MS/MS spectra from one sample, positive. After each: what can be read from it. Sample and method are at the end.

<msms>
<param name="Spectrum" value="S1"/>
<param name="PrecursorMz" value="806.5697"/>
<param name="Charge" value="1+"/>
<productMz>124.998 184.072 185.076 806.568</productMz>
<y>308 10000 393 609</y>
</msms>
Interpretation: PC 38:6, C46H80NO8P, [M+H]+; phosphatidylcholine by its class-specific fragments. Retention 11.6 min.
Assigned peaks: 184.072 C5H15NO4P+

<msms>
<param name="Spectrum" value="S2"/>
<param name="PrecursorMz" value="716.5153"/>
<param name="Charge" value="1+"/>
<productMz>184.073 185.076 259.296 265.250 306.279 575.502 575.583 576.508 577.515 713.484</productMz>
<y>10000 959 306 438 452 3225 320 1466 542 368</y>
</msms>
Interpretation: Composition C39H75NO8P+; not identified further. Class: Glycerophospholipids. Confidence 1.00. Retention 11.6 min.
Assigned peaks: 577.515 C37H69O4+; 575.502 C37H67O4+; 306.279 C20H36NO+; 265.250 C18H33O+; 184.073 C5H15NO4P+

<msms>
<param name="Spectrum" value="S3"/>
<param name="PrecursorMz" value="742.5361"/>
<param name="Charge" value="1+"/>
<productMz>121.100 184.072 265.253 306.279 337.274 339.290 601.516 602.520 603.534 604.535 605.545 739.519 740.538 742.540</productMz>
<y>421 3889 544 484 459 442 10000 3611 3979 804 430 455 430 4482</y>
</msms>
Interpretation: Composition C41H77NO8P+; not identified further. Class: Glycerophospholipids. Confidence 0.99. Retention 11.6 min.
Assigned peaks: 742.540 C41H77NO8P+ (precursor); 605.545 C39H73O4+; 603.534 C39H71O4+; 601.516 C39H69O4+; 306.279 C20H36NO+; 184.072 C5H15NO4P+; 121.100 C9H13+

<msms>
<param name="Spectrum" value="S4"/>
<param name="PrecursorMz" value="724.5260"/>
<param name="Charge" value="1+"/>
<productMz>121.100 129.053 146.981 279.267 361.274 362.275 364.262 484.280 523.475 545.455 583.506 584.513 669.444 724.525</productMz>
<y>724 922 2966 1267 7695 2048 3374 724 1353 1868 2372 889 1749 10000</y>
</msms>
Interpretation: Composition C41H75NO7P+; not identified further. Class: Glycerophospholipids. Confidence 0.99. Retention 11.7 min.
Assigned peaks: 724.525 C41H75NO7P+ (precursor); 584.513 C35H71NO3P+; 583.506 C39H67O3+; 545.455 C35H61O4+; 484.280 C25H43NO6P+; 364.262 C25H34NO+; 279.267 C19H35O+; 121.100 C9H13+

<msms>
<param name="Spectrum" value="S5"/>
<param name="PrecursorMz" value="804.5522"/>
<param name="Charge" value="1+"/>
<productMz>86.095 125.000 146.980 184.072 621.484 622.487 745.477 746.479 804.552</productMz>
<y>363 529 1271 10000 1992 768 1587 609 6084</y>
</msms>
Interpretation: [M+H]+ of PC 38:7, C46H78NO8P. Confidence 0.93. Retention 11.7 min.
Assigned peaks: 804.552 C46H79NO8P+ (precursor); 745.477 C43H70O8P+ (C3H9N lost); 184.072 C5H15NO4P+; 125.000 C2H6O4P+

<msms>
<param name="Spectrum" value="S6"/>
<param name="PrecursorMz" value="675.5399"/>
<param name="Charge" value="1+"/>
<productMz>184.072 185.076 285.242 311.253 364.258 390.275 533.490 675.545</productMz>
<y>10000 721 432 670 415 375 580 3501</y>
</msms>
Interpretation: SM 32:1;O2, C37H75N2O6P, [M+H]+; sphingomyelin by its class-specific fragments. Retention 11.8 min.
Assigned peaks: 675.545 C37H76N2O6P+ (precursor); 364.258 C18H39NO4P+; 184.072 C5H15NO4P+

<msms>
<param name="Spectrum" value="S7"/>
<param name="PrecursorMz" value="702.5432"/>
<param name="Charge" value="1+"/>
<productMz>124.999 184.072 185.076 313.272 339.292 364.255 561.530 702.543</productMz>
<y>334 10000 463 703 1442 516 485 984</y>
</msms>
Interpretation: Composition C39H77NO7P+; not identified further. Class: Glycerophospholipids. Confidence 0.96. Retention 11.9 min.
Assigned peaks: 702.543 C39H77NO7P+ (precursor); 561.530 C34H74O3P+; 339.292 C24H37N+•; 313.272 C19H37O3+; 184.072 C5H15NO4P+

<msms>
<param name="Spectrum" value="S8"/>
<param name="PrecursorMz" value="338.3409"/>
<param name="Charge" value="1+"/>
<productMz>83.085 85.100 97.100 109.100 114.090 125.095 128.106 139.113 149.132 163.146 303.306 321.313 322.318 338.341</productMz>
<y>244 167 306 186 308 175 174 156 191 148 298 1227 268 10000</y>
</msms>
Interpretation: Ion C22H44NO+, likely [M+H]+ of C22H43NO; structure open. Class: Fatty Acyls. Confidence 0.97. Retention 11.9 min.
Assigned peaks: 338.341 C22H44NO+ (precursor); 321.313 C22H41O+ (NH3 lost); 149.132 C11H17+; 128.106 C7H14NO+; 125.095 C8H13O+; 114.090 C6H12NO+; 109.100 C8H13+; 97.100 C7H13+; 85.100 C6H13+; 83.085 C6H11+

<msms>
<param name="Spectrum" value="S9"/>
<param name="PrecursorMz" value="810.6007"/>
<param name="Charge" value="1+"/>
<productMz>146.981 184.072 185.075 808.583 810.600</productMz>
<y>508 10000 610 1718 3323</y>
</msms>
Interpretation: Ion C46H85NO8P+, likely [M+H]+ of C46H84NO8P; structure open. Confidence 0.94. Retention 11.9 min.
Assigned peaks: 810.600 C46H85NO8P+ (precursor); 184.072 C5H15NO4P+

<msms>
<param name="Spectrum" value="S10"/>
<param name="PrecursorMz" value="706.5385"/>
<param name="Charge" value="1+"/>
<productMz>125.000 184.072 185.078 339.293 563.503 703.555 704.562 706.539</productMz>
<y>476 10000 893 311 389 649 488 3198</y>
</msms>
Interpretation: phosphatidylcholine; PC 30:0; C38H76NO8P; [M+H]+. Retention 12.1 min.
Assigned peaks: 706.539 C38H77NO8P+ (precursor); 184.072 C5H15NO4P+; 125.000 C2H6O4P+

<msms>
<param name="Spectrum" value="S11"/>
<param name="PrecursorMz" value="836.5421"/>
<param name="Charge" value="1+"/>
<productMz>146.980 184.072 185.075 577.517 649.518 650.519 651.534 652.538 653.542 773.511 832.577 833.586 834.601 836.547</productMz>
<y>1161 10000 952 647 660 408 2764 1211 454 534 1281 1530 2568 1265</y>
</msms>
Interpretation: Ion C46H79NO10P+, likely [M+H]+ of C46H78NO10P; structure open. Class: Glycerophospholipids. Confidence 0.97. Retention 12.2 min.
Assigned peaks: 836.547 C46H79NO10P+ (precursor); 577.517 C37H69O4+; 184.072 C5H15NO4P+; 146.980 C3HNO6+•

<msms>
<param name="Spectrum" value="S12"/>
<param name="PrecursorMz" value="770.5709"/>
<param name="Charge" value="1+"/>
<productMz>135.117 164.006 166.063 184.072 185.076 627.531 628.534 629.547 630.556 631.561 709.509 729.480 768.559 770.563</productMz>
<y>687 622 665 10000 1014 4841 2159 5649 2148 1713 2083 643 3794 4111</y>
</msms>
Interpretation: Composition C43H81NO8P+; not identified further. Class: Glycerophospholipids. Confidence 0.95. Retention 12.2 min.
Assigned peaks: 709.509 C41H74O7P+ (C2H7NO lost); 631.561 C41H75O4+; 630.556 C37H77NO4P+; 629.547 C41H73O4+; 627.531 C41H71O4+; 184.072 C5H15NO4P+

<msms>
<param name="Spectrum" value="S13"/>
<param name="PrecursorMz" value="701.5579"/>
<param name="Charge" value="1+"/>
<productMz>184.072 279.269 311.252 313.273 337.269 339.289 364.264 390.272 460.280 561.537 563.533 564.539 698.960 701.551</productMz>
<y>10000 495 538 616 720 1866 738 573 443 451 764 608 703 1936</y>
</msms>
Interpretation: SM 34:2;O2, C39H77N2O6P, [M+H]+; sphingomyelin by its class-specific fragments. Retention 12.2 min.
Assigned peaks: 701.551 C39H78N2O6P+ (precursor); 563.533 C37H71O3+; 460.280 C23H43NO6P+; 364.264 C25H34NO+; 184.072 C5H15NO4P+

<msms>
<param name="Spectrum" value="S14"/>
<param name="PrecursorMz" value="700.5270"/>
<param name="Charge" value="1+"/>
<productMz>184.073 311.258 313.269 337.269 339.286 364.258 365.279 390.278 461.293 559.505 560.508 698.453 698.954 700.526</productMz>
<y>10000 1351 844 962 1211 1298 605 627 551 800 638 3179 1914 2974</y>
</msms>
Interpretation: Ion formula probably C39H75NO7P+. Class: Glycerophospholipids. Confidence 0.82. Retention 12.2 min.
Assigned peaks: 700.526 C39H75NO7P+ (precursor); 559.505 C37H67O3+; 365.279 C19H42O4P+; 364.258 C18H39NO4P+; 339.286 C21H39O3+; 311.258 C19H35O3+; 184.073 C5H15NO4P+

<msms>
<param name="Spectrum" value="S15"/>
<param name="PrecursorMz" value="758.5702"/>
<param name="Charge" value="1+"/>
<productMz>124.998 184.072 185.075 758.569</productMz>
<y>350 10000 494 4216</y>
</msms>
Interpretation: Lipid: PC 34:2 (C42H80NO8P, [M+H]+). Sum composition; the individual chains are not resolved. Retention 12.3 min.
Assigned peaks: 758.569 C42H81NO8P+ (precursor); 184.072 C5H15NO4P+

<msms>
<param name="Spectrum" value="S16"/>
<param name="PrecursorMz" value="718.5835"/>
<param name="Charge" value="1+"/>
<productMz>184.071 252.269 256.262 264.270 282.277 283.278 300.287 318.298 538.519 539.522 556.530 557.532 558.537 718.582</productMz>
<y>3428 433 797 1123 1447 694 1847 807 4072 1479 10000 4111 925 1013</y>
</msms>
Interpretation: C40H80NO9+ fits the precursor and fragments; [M+H]+ of C40H79NO9. Structure not assigned. Retention 12.4 min.
Assigned peaks: 718.582 C40H80NO9+ (precursor); 556.530 C34H70NO4+; 538.519 C34H68NO3+; 318.298 C18H40NO3+; 300.287 C18H38NO2+; 282.277 C18H36NO+; 256.262 C16H34NO+; 184.071 C9H12O4+•

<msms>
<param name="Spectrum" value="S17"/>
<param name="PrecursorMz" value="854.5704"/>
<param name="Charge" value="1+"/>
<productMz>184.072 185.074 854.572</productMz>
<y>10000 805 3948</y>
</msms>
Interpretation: Level 3: PC 42:10 | C50H80NO8P | [M+H]+. Only the total of carbons and double bonds is known. Retention 12.6 min.
Assigned peaks: 184.072 C5H15NO4P+

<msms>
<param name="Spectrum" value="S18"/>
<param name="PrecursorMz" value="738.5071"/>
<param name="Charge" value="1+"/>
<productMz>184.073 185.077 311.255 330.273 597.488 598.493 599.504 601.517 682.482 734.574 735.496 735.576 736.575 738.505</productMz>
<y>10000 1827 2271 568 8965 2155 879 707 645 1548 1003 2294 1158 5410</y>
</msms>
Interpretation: Composition C41H73NO8P+; not identified further. Class: Glycerophospholipids. Confidence 0.99. Retention 12.6 min.
Assigned peaks: 738.505 C41H73NO8P+ (precursor); 601.517 C39H69O4+; 599.504 C39H67O4+; 311.255 C19H35O3+; 184.073 C5H15NO4P+

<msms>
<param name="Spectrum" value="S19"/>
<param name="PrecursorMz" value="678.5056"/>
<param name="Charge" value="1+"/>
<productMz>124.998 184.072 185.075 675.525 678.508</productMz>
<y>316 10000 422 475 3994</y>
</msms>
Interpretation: Level 3: PC 28:0 | C36H72NO8P | [M+H]+. Retention 12.6 min.
Assigned peaks: 678.508 C36H73NO8P+ (precursor); 184.072 C5H15NO4P+

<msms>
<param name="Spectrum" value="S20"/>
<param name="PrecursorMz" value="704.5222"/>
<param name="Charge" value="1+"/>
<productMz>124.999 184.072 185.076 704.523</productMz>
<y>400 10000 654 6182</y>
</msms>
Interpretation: Lipid: PC 30:1 (C38H74NO8P, [M+H]+). Retention 12.7 min.
Assigned peaks: 704.523 C38H75NO8P+ (precursor); 184.072 C5H15NO4P+; 124.999 C2H6O4P+

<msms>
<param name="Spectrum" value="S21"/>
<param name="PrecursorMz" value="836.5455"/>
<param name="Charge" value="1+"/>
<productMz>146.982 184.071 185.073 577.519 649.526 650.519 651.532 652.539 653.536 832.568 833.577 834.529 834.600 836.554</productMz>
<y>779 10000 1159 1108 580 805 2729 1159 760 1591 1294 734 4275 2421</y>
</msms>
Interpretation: Ion C46H79NO10P+, likely [M+H]+ of C46H78NO10P; structure open. Class: Glycerophospholipids. Confidence 0.93. Retention 12.8 min.
Assigned peaks: 652.539 C39H75NO4P+; 649.526 C40H74O4P+; 184.071 C5H15NO4P+

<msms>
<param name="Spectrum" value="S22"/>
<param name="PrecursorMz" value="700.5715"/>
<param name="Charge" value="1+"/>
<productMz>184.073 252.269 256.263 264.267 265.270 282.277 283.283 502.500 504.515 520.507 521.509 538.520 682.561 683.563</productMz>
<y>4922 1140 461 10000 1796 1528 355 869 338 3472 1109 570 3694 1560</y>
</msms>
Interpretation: Head-group and chain ions give hexosylceramide: HexCer 18:1;O2/16:0, C40H77NO8, [M+H]+. Double-bond positions are not determined. Retention 12.8 min.
Assigned peaks: 682.561 C40H76NO7+ (H2O lost); 520.507 C34H66NO2+; 282.277 C18H36NO+; 264.267 C18H34N+; 256.263 C16H34NO+

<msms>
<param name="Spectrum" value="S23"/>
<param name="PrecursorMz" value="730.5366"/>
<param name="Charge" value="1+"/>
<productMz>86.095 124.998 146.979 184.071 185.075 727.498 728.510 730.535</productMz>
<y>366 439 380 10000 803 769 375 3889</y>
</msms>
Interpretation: Ion C40H77NO8P+, likely [M+H]+ of C40H76NO8P; structure open. Class: Glycerophospholipids. Confidence 0.94. Retention 12.9 min.
Assigned peaks: 730.535 C40H77NO8P+ (precursor); 184.071 C5H15NO4P+; 124.998 C2H6O4P+

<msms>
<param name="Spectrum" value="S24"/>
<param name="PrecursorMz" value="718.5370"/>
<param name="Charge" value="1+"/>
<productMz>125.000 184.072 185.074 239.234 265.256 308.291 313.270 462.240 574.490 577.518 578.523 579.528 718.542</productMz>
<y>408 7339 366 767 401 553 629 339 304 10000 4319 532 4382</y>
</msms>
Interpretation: Composition C39H77NO8P+; not identified further. Class: Glycerophospholipids. Confidence 1.00. Retention 12.9 min.
Assigned peaks: 718.542 C39H77NO8P+ (precursor); 577.518 C37H69O4+; 239.234 C16H31O+; 184.072 C5H15NO4P+

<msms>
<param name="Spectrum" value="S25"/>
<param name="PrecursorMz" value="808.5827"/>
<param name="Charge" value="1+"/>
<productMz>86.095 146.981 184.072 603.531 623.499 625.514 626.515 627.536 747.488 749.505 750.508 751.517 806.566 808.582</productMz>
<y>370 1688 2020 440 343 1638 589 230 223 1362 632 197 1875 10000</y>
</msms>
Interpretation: Composition C44H84NNaO8P+; not identified further. Class: Glycerophospholipids. This ion alone may not settle the call. Confidence 0.95. Retention 13.0 min.
Assigned peaks: 808.582 C44H84NNaO8P+ (precursor); 751.517 C41H77NaO8P+ (C3H7N lost); 749.505 C41H75NaO8P+ (C3H9N lost); 146.981 C2H5NaO4P+

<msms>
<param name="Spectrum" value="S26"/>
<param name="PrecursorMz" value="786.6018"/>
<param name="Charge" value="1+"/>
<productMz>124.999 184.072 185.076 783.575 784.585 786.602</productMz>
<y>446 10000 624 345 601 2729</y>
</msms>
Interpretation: Lipid: PC 36:2 (C44H84NO8P, [M+H]+). Only the total of carbons and double bonds is known. Retention 13.1 min.
Assigned peaks: 786.602 C44H85NO8P+ (precursor); 184.072 C5H15NO4P+; 124.999 C2H6O4P+

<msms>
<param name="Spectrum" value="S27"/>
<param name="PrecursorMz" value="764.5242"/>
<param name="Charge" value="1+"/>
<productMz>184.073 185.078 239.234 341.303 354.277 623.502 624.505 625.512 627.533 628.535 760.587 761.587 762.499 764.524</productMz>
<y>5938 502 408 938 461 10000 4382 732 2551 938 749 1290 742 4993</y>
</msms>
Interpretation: Composition C43H75NO8P+; not identified further. Class: Glycerophospholipids. Confidence 0.99. Retention 13.1 min.
Assigned peaks: 764.524 C43H75NO8P+ (precursor); 627.533 C41H71O4+; 625.512 C41H69O4+; 623.502 C41H67O4+; 341.303 C21H41O3+; 184.073 C5H15NO4P+

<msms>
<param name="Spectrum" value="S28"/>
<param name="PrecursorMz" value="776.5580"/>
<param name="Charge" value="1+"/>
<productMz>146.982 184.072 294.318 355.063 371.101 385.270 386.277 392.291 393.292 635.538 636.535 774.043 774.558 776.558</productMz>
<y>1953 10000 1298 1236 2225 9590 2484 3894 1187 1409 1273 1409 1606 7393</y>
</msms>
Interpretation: Composition C45H79NO7P+; not identified further. Class: Glycerophospholipids. Confidence 1.00. Retention 13.1 min.
Assigned peaks: 776.558 C45H79NO7P+ (precursor); 635.538 C43H71O3+; 371.101 C20H20O5P+; 184.072 C5H15NO4P+

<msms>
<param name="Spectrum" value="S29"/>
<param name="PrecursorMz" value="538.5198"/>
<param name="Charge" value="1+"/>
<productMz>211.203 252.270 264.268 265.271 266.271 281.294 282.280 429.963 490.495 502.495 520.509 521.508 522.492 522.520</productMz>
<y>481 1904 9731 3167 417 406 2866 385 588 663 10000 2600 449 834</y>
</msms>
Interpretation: Head-group and chain ions give ceramide: Cer 18:1;O2/16:0, C34H67NO3, [M+H]+. Retention 13.1 min.
Assigned peaks: 502.495 C34H64NO+ (2 H2O lost); 490.495 C33H64NO+ (CH4O2 lost); 264.268 C18H34N+; 211.203 C14H27O+

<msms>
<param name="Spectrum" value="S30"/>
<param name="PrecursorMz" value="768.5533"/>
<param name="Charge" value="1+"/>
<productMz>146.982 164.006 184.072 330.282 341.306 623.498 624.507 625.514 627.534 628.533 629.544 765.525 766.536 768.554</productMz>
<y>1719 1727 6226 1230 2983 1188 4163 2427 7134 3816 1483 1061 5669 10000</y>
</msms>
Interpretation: Composition C43H79NO8P+; not identified further. Class: Glycerophospholipids. Confidence 0.96. Retention 13.2 min.
Assigned peaks: 768.554 C43H79NO8P+ (precursor); 629.544 C41H73O4+; 627.534 C41H71O4+; 624.507 C37H71NO4P+; 341.306 C24H39N+•; 184.072 C5H15NO4P+

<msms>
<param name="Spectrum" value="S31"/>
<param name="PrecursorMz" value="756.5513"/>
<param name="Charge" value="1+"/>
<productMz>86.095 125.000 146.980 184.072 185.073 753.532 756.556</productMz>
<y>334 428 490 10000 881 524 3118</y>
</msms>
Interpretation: Ion C42H79NO8P+, likely [M+H]+ of C42H78NO8P; structure open. Class: Glycerophospholipids. Confidence 0.95. Retention 13.2 min.
Assigned peaks: 756.556 C42H79NO8P+ (precursor); 184.072 C5H15NO4P+; 125.000 C2H6O4P+

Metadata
Source: Mus musculus
MS platform: Bruker impact HD (Q-TOF)
Time: embryonic day 15.5
Data set: Maternal and fetal metabolites during MIA (mosue) E15.5
